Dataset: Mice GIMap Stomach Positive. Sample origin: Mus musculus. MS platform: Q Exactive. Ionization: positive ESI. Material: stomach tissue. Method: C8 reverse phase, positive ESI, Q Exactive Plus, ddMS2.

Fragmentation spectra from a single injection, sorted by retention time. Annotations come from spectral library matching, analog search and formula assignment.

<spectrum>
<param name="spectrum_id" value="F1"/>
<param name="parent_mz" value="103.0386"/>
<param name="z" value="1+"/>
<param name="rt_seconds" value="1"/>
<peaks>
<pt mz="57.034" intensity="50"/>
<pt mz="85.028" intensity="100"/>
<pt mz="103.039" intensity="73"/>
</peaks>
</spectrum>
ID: Peaks explained: 85.028 C4H5O2+, 57.034 C3H5O+. C4H7O3+; most likely C4H6O3 as [M+H]+. No structure assigned. (p = 0.91).
Ranked candidates for C4H6O3 [M+H]+: Acetoacetic acid, CC(=O)CC(=O)O 0.26; Succinic acid semialdehyde, O=CCCC(=O)O 0.09; other 0.65

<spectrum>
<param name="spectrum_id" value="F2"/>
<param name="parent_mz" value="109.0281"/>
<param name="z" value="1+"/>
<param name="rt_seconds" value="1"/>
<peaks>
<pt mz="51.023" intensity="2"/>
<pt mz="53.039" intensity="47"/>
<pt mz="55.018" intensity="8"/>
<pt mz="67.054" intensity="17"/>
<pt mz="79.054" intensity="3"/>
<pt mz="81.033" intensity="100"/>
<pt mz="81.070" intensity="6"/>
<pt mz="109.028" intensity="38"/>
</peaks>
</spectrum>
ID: The ion is C6H5O2+. (p = 1.00)

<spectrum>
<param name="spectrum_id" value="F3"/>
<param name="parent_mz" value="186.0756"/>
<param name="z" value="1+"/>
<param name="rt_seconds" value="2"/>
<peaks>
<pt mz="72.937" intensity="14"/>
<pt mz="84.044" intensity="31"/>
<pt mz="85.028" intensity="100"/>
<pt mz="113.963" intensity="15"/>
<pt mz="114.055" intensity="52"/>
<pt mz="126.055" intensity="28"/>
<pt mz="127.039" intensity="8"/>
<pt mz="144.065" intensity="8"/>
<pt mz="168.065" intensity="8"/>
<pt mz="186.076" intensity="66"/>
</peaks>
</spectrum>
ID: Fragments: 126.055 C6H8NO2+, 114.055 C5H8NO2+, 85.028 C4H5O2+, 84.044 C4H6NO+. The ion is C8H12NO4+. (p = 0.99)

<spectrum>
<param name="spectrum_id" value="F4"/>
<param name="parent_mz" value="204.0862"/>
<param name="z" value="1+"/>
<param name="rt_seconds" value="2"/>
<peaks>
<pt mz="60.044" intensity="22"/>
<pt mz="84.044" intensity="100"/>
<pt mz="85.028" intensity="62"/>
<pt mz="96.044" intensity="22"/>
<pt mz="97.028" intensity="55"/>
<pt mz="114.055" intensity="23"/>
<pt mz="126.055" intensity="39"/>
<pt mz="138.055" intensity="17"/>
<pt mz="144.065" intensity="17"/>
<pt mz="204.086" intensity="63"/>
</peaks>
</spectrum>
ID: Peaks explained: 126.055 C6H8NO2+, 114.055 C5H8NO2+, 97.028 C5H5O2+, 96.044 C5H6NO+, 85.028 C4H5O2+, 84.044 C4H6NO+. The ion is C8H14NO5+. Class: Organooxygen compounds. (p = 1.00)

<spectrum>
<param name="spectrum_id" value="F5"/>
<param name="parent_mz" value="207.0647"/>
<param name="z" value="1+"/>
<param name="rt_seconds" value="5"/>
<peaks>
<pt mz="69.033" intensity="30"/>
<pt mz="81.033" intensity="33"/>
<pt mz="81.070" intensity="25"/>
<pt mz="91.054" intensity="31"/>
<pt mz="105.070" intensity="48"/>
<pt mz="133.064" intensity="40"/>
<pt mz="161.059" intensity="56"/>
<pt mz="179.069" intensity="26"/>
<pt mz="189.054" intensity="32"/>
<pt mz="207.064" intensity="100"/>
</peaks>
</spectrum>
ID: The ion is C11H11O4+. (p = 0.99)

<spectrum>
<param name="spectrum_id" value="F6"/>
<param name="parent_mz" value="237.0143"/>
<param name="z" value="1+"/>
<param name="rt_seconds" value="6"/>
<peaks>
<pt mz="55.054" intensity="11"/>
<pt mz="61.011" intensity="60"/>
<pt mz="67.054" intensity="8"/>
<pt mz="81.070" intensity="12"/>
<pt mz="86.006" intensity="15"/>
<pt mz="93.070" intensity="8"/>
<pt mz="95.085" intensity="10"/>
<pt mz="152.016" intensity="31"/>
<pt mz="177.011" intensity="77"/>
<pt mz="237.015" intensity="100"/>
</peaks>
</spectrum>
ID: C10H9N2OS2+; most likely C10H8N2OS2 as [M+H]+. No structure assigned. Class: Benzothiazoles. (p = 0.94).
Ranked candidates for C10H8N2OS2 [M+H]+: 2-(4,5-dihydro-1,3-thiazol-2-yl)-1,3-benzothiazol-6-ol, Oc1ccc2nc(C3=NCCS3)sc2c1 0.52; 2-(4,5-dihydro-1,3-thiazol-2-yl)-1,2-benzothiazol-3-one, O=c1c2ccccc2sn1C1=NCCS1 0.04; 2-(4,5-dihydro-1,3-thiazol-2-yl)-1,3-benzothiazol-4-ol, Oc1cccc2sc(C3=NCCS3)nc12 0.04; other 0.40

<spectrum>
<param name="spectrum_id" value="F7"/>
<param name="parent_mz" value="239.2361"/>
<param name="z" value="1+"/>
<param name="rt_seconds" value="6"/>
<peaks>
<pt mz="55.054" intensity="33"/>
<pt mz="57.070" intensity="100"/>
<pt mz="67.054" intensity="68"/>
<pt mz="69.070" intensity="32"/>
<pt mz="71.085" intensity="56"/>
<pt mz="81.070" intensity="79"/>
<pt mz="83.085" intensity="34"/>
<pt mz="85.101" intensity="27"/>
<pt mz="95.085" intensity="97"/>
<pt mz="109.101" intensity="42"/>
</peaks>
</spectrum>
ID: Peaks explained: 95.085 C7H11+, 81.070 C6H9+, 67.054 C5H7+, 57.070 C4H9+. The ion is C16H31O+. Class: Fatty Acyls. (p = 1.00)

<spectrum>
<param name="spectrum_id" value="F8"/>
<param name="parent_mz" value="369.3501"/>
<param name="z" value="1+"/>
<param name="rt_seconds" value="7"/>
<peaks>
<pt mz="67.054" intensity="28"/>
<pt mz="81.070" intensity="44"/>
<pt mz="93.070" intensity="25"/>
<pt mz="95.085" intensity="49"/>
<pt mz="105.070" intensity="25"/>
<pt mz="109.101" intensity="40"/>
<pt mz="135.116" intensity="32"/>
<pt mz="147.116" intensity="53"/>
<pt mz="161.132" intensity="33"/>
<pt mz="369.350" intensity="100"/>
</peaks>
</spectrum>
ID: The ion is C27H45+. Class: Steroids and steroid derivatives. (p = 1.00)

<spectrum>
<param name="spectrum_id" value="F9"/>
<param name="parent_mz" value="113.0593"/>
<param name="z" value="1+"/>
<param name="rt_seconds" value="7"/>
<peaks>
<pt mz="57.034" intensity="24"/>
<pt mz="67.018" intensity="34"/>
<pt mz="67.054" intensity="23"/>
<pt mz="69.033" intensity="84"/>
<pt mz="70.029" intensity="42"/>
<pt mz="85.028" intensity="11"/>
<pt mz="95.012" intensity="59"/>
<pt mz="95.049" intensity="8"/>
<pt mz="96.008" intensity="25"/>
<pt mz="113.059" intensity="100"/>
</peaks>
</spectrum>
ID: The ion is C6H9O2+. (p = 1.00).
Ranked candidates for C6H10O3 [M+H-H2O]+: (Hydroxyethyl)methacrylate, C=C(C)C(=O)OCCO 0.30; other 0.70

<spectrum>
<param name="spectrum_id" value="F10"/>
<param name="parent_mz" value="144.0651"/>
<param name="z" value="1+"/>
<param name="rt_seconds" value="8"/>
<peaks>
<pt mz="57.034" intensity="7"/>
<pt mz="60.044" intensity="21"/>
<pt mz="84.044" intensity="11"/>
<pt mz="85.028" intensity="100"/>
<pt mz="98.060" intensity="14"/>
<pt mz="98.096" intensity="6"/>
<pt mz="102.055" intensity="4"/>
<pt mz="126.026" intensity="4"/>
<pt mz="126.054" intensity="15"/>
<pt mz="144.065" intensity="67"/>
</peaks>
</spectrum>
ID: The ion is C6H10NO3+. (p = 1.00)

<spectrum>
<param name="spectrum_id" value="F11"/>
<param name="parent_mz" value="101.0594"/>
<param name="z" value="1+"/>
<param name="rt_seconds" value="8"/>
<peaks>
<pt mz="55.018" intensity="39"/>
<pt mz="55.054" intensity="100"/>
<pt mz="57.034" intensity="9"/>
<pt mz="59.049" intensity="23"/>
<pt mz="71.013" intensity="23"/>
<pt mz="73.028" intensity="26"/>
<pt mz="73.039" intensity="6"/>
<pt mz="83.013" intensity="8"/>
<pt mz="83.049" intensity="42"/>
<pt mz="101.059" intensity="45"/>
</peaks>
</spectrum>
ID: Fragment formulas: 83.049 C5H7O+, 55.054 C4H7+, 55.018 C3H3O+. C5H9O2+; most likely C5H8O2 as [M+H]+. No structure assigned. Class: Lactones. (p = 0.94).
Ranked candidates for C5H8O2 [M+H]+: 5-valerolactone, O=C1CCCCO1 0.47; pent-2-enoic acid, CCC=CC(=O)O 0.09; 4-ethyloxetan-2-one, CCC1CC(=O)O1 0.05; other 0.39

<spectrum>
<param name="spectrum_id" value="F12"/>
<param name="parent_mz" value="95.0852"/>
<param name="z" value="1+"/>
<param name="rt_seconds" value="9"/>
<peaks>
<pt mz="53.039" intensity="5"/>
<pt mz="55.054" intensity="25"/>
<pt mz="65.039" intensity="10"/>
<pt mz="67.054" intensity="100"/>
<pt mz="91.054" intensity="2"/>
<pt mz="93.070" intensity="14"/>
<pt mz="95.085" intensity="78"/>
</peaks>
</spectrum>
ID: The ion is C7H11+. (p = 1.00)

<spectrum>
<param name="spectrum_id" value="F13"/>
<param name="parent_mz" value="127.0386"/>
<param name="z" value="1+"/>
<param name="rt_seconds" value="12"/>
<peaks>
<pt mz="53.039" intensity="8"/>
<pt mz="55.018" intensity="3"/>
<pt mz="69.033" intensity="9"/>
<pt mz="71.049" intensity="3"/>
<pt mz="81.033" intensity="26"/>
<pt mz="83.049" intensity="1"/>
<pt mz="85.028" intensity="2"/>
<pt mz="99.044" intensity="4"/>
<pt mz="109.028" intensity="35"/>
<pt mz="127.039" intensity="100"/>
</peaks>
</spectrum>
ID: The ion is C6H7O3+. (p = 1.00)

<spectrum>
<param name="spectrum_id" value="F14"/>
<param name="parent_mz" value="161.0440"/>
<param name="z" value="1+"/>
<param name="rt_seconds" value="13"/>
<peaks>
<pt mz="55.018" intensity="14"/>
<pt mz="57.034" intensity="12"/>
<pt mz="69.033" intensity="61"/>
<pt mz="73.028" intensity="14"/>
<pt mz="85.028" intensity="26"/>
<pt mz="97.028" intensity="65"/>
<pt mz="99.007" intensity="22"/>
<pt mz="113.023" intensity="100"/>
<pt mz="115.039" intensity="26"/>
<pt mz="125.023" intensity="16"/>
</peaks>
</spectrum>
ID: The ion is C6H9O5+. (p = 1.00).
Ranked candidates: Glucono-1,5-lactone, O=C1OC(CO)C(O)C(O)C1O as [M+H-H2O]+ 0.23; ribo-Hexos-3-ulose, O=CC(O)C(=O)C(O)C(O)CO as [M+H-H2O]+ 0.11; 3-dehydrolevoglucosan, O=C1C(O)C2COC(O2)C1O as [M+H]+ 0.09; Gluconic acid, O=C(O)C(O)C(O)C(O)C(O)CO as [M+H-2H2O]+ 0.05; other 0.52

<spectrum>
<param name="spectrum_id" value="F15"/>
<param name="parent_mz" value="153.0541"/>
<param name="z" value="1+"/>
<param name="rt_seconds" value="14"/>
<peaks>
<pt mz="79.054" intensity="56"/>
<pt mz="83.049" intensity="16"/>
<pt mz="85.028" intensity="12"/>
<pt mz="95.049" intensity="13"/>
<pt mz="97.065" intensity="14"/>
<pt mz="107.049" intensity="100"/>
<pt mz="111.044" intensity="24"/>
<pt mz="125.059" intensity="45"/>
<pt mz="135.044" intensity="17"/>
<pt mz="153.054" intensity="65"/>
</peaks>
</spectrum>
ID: The ion is C8H9O3+. (p = 1.00)

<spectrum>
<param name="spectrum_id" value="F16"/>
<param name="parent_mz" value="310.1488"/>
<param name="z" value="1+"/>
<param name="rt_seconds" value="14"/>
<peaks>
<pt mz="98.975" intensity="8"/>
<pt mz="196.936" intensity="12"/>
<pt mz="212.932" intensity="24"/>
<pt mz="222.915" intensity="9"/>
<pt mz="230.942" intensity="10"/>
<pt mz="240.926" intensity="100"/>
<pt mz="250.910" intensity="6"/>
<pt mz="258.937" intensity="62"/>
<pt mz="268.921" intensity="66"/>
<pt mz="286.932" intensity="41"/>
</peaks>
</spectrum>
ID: Unassigned.

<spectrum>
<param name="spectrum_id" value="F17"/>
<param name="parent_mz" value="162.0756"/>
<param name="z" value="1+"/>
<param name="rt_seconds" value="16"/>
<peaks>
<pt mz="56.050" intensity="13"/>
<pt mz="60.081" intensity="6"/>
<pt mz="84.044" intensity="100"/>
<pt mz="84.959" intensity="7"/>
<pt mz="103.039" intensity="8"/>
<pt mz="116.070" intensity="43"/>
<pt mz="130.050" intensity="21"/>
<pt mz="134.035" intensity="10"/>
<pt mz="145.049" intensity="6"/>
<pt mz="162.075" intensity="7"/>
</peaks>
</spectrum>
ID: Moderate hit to Glutamic acid gamma methyl ester, COC(=O)CCC(N)C(=O)O; C6H11NO4 as [M+H]+. The formula is firmer than the structure.

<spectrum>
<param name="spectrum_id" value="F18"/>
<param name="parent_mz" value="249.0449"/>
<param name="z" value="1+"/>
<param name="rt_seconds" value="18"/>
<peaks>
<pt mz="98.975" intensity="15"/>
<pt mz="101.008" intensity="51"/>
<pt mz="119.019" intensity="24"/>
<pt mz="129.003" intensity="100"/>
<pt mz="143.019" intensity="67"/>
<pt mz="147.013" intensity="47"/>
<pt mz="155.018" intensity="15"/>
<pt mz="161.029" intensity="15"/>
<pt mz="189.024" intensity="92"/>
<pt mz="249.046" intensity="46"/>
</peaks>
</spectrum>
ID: Unknown.

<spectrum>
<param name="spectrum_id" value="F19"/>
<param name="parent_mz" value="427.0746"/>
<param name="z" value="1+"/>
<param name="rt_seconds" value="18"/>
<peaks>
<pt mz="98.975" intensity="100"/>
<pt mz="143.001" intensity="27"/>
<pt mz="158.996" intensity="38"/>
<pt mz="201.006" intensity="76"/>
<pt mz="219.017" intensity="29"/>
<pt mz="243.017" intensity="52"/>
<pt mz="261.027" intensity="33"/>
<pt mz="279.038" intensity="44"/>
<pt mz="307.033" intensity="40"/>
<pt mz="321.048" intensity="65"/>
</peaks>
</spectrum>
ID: Not annotated.

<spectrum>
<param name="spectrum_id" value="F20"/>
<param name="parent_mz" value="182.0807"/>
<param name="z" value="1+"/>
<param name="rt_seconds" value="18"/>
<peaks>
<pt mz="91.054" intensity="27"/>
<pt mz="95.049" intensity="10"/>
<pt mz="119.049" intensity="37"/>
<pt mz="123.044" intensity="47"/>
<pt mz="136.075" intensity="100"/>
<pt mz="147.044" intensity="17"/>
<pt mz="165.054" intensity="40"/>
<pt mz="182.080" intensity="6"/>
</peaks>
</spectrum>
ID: The precursor loses H3N (ammonia) to 165.054, CH2O2 (formic acid (or H2O + CO)) to 136.075. Diagnostic: 136.075 tyrosine immonium. [M+H]+ of Tyrosine (C9H11NO3); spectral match. c1cc(CC(N)C(=O)O)ccc1O. (Organic acids and derivatives / Carboxylic acids and derivatives)

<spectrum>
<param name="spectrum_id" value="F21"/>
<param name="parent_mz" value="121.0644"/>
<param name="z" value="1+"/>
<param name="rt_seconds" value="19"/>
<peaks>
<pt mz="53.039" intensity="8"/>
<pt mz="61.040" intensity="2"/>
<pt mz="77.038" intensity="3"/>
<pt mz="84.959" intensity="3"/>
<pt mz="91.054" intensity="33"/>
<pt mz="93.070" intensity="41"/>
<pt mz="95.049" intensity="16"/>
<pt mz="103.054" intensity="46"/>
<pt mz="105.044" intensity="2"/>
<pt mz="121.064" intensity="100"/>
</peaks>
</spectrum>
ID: Peaks explained: 103.054 C8H7+, 93.070 C7H9+, 91.054 C7H7+. The ion is C8H9O+. (p = 1.00)

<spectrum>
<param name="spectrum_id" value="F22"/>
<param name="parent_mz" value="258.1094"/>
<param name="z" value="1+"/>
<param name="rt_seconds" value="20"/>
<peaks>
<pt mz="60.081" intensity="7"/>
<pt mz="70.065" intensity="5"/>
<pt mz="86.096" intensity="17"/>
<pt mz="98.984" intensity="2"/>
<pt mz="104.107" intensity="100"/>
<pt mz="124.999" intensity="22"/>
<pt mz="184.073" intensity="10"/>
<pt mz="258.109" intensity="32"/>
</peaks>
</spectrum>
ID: No confident match or formula.

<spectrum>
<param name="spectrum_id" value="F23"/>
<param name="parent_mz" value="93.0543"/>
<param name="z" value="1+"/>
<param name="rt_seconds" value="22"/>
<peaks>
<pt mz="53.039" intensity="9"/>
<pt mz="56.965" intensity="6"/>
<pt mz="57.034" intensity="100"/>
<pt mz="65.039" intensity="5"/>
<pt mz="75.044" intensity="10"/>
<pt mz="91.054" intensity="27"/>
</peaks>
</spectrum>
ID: C3H9O3+; most likely C3H8O3 as [M+H]+. No structure assigned. Class: Organooxygen compounds. (p = 1.00).
Ranked candidates for C3H8O3 [M+H]+: Glycerol, OCC(O)CO 0.62; other 0.38

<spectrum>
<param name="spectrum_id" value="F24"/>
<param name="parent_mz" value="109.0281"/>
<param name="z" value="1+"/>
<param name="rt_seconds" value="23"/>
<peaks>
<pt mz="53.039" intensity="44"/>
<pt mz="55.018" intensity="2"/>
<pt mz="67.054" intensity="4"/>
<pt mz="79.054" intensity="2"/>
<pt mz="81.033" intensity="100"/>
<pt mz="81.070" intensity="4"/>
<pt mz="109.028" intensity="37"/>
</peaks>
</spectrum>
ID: Fragments: 81.033 C5H5O+, 53.039 C4H5+. The ion is C6H5O2+. (p = 1.00)

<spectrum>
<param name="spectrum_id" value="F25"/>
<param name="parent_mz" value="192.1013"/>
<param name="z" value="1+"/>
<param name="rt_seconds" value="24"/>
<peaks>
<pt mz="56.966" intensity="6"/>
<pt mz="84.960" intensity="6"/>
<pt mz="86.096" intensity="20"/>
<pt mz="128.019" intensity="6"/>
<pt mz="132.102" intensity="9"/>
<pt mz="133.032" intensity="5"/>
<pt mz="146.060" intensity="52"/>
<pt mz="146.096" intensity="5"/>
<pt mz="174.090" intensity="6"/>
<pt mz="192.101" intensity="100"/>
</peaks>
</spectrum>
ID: Peaks explained: 174.090 C11H12NO+, 146.096 C10H12N+, 146.060 C9H8NO+. The ion is C11H14NO2+. (p = 0.98)

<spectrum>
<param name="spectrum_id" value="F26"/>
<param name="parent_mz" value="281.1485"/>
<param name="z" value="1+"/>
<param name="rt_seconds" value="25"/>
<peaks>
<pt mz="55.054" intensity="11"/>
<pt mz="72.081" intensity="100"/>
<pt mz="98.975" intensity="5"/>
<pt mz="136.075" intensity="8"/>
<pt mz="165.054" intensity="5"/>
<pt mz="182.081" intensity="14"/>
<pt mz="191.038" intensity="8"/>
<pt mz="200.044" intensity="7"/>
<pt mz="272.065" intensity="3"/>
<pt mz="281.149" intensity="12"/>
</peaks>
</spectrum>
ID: Tentative: Val-Tyr (C14H20N2O4, [M+H]+), CC(C)C(N)C(=O)NC(Cc1ccc(O)cc1)C(=O)O, or a close isomer. Belongs to Organic acids and derivatives / Carboxylic acids and derivatives.

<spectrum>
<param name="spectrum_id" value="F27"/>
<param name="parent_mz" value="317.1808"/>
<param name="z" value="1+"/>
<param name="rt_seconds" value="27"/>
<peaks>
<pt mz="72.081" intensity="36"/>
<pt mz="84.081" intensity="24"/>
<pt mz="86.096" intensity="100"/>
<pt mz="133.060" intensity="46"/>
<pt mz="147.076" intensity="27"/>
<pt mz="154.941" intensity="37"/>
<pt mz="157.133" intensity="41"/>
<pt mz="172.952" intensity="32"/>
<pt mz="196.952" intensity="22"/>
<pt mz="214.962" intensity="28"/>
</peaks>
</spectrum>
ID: Best ion formula, uncertain: C13H25N4O5+. (p = 0.55).
Ranked candidates for C13H24N4O5 [M+H]+: Leu-Ala-Asn, CC(C)CC(N)C(=O)NC(C)C(=O)NC(CC(N)=O)C(=O)O 0.15; Ala-Ile-Asn, CCC(C)C(NC(=O)C(C)N)C(=O)NC(CC(N)=O)C(=O)O 0.08; Leu-Gly-Gln, CC(C)CC(N)C(=O)NCC(=O)NC(CCC(N)=O)C(=O)O 0.07; Ala-Leu-Asn, CC(C)CC(NC(=O)C(C)N)C(=O)NC(CC(N)=O)C(=O)O 0.05; other 0.65

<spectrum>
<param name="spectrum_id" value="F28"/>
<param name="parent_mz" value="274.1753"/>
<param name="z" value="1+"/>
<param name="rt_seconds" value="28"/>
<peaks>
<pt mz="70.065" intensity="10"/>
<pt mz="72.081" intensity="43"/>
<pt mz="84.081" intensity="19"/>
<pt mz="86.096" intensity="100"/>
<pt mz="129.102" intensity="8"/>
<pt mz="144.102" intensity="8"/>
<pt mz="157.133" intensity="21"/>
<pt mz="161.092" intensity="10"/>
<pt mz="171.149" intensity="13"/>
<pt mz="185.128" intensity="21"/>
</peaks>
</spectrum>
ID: C12H24N3O4+; most likely C12H23N3O4 as [M+H]+. No structure assigned. Class: Polypeptides. (p = 0.97).
Ranked candidates for C12H23N3O4 [M+H]+: Ile-Ala-Ala, CCC(C)C(N)C(=O)NC(C)C(=O)NC(C)C(=O)O 0.15; Leu-Ala-Ala, CC(C)CC(N)C(=O)NC(C)C(=O)NC(C)C(=O)O 0.11; other 0.74

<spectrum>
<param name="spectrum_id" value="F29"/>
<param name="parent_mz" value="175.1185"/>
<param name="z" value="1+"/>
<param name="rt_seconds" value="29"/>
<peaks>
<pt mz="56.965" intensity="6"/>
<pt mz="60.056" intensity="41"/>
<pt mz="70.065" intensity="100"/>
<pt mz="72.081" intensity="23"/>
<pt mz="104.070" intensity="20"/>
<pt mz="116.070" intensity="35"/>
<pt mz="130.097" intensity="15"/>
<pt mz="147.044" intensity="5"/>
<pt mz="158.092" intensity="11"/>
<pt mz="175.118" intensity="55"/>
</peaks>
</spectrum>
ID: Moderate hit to Arginine, N=C(N)NCCCC(N)C(=O)O; C6H14N4O2 as [M+H]+. The formula is firmer than the structure. (Carboxylic acids and derivatives)

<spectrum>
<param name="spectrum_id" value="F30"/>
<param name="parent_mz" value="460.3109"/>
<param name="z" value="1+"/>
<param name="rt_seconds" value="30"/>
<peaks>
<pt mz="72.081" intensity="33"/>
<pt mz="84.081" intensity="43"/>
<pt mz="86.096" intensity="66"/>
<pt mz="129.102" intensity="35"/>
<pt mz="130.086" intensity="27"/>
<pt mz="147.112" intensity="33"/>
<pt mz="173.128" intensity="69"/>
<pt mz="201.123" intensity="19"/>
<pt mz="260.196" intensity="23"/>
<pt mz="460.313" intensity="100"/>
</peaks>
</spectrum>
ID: C21H42N5O6+; most likely C21H41N5O6 as [M+H]+. No structure assigned. Class: Polypeptides. (p = 1.00)
